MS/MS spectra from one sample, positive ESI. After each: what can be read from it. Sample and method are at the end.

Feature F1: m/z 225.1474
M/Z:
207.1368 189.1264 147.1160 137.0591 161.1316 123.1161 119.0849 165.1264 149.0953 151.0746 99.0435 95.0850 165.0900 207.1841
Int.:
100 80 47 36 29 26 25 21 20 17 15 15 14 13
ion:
[C13H19O2+] [C13H17O+] [C11H15+] [C8H9O2+] [C12H17+] [C9H15+] [C9H11+] [C11H17O+] [C10H13O+] [C9H11O2+] [C5H7O2+] [C7H11+] [C10H13O2+] -
Result: Composition C13H21O3+; not identified further. It comes off at 5.5 min.

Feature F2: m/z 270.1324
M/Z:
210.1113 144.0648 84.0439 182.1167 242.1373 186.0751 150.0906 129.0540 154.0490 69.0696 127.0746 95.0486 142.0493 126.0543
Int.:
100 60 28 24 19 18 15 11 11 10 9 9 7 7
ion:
[C11H16NO3+] [C6H10NO3+] [C4H6NO+] [C10H16NO2+] [C12H20NO4+] [C8H12NO4+] [C9H12NO+] [C6H9O3+] [C7H8NO3+] [C5H9+] [C7H11O2+] [C6H7O+] [C6H8NO3+] [C6H8NO2+]
Result: Composition C13H20NO5+; not identified further. Likely class: Carboxylic acids and derivatives. It comes off at 5.4 min.

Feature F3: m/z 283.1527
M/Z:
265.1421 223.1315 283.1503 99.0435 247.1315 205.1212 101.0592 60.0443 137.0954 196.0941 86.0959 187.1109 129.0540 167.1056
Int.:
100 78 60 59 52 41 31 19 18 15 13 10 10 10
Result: Not annotated. It comes off at 5.4 min.

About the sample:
Listed for the study as a whole: environmental samples, Synechococcus
Acquired on: Q Exactive Plus
Preparation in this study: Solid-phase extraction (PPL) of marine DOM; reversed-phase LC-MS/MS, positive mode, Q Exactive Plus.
Material: algal extract
Method: positive mode MS2, Q Exactive Plus
Study: DOM Inter-Laboratory-LCMS-2021-Lab030
